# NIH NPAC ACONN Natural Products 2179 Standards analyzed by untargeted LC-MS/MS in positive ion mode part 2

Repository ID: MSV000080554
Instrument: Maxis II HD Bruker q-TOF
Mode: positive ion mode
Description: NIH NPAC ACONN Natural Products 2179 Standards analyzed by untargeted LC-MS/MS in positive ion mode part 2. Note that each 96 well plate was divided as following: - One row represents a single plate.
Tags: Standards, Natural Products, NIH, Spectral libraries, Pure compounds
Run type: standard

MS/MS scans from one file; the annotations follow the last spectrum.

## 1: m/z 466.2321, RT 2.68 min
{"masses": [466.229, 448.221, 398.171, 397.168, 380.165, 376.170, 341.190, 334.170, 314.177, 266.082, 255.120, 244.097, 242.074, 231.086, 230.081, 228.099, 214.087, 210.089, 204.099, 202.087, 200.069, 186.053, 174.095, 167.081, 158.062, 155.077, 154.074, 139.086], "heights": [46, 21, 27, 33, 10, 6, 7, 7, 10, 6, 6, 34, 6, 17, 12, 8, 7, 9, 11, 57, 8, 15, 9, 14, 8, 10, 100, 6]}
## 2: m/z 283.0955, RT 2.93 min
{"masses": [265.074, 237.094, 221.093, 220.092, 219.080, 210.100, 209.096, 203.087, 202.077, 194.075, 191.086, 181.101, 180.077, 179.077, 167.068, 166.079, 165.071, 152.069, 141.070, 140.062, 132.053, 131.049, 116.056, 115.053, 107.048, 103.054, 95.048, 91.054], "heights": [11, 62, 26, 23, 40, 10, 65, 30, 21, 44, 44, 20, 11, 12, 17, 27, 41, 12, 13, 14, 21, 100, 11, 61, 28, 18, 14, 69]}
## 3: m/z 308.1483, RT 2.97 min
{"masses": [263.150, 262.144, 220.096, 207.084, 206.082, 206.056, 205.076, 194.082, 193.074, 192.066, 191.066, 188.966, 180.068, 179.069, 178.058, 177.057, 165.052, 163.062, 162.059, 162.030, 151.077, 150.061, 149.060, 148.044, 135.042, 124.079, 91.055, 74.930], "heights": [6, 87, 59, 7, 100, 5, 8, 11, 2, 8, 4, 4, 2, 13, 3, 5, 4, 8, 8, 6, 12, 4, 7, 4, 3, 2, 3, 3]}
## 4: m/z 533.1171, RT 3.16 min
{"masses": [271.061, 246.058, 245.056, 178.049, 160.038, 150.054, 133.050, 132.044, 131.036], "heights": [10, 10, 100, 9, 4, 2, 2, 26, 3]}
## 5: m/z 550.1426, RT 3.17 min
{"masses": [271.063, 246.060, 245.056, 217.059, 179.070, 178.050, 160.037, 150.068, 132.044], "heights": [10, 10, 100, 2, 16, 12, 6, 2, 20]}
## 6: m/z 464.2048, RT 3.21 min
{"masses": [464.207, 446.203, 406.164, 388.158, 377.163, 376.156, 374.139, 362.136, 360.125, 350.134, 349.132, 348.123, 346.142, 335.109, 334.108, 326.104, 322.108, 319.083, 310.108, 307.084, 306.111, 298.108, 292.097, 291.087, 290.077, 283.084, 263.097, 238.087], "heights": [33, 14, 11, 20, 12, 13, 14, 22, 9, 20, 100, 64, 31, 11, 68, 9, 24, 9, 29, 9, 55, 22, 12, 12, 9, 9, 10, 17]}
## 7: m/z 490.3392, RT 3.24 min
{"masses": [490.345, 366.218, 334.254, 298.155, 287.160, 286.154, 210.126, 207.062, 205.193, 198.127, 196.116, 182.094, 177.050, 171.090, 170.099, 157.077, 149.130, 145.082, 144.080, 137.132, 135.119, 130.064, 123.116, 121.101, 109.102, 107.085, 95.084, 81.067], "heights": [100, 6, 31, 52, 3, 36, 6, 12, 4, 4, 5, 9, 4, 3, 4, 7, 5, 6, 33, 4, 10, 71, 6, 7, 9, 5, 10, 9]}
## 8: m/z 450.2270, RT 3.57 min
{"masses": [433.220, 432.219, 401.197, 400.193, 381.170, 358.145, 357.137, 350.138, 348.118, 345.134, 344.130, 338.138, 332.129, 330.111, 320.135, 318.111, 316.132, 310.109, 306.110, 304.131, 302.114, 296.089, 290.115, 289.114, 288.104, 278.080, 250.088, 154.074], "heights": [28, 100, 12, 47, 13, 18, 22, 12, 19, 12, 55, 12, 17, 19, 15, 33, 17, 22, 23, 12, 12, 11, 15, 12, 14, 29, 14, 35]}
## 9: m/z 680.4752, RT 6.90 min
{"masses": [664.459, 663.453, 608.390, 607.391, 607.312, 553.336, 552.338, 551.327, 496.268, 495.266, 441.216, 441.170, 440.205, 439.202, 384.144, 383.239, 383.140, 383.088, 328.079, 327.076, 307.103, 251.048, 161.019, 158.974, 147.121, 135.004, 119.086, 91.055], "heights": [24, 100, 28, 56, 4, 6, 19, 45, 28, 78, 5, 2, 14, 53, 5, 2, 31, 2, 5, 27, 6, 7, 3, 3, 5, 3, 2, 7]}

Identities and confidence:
1 (466.2321): Ion C26H32N3O5+, likely [M+H]+ of C26H31N3O5; structure open.
2 (283.0955): Ion C17H15O4+, likely [M+H]+ of C17H14O4; structure open.
Possible structures for C17H14O4 [M+H]+ (probability): O=C1OC(c2ccc(O)cc2)C(O)=C1Cc1ccccc1 0.46; 9-hydroxymicroperfuranone, O=C1OC(O)C(Cc2ccccc2)=C1c1ccc(O)cc1 0.23; other 0.31
3 (308.1483): Ion C16H22NO5+, likely [M+H]+ of C16H21NO5; structure open. Likely class: Carboxylic acids and derivatives.
4 (533.1171): Ion formula C27H21N2O10+; adduct and structure open. Likely class: Benzene and substituted derivatives. Confidence 1.00.
5 (550.1426): Ion C27H24N3O10+, likely [M+NH4]+ of C27H20N2O10; structure open.
Possible structures for C27H20N2O10 [M+NH4]+ (probability): Dethiosecoemestrin, COc1ccc(C(=O)OC2C=COC=C3C=C4C(=O)N(C)C(=O)C(=O)N4C32)cc1Oc1cc(C=O)ccc1O 0.19; other 0.81
6 (464.2048): Ion formula C27H30NO6+; adduct and structure open. Confidence 0.91.
7 (490.3392): Ion C31H44N3O2+, likely [M+H]+ of C31H43N3O2; structure open. Likely class: Indoles and derivatives. Confidence 0.95.
Possible structures for C31H43N3O2 [M+H]+ (probability): CC(C)C1NC(=O)C2CC34CC5C6(C)CCCC(C)(C)C6CCC5(C)N(c5ccccc53)C4N2C1=O 0.18; C=C1CCC2C(C)(C)CCCC2(C)C1CC12CC3C(=O)NC(C(C)C)=C(O)N3C1Nc1ccccc12 0.06; other 0.76
8 (450.2270): Ion C27H32NO5+, likely [M+H]+ of C27H31NO5; structure open. Likely class: Quinolines and derivatives.
Possible structures for C27H31NO5 [M+H]+ (probability): Yaequinolone J1, COc1ccc(C2(O)c3c(ccc4c3OC(C)(CCC=C(C)C)C=C4)NC(=O)C2OC)cc1 0.17; Pesimquinolone D, C=C(C)C1CCC(C)=CC1c1ccc2c(c1O)C(O)(c1ccc(OC)cc1)C(OC)C(=O)N2 0.05; other 0.78
9 (680.4752): Ion formula C42H67NO4P+; adduct and structure open. Confidence 0.94.
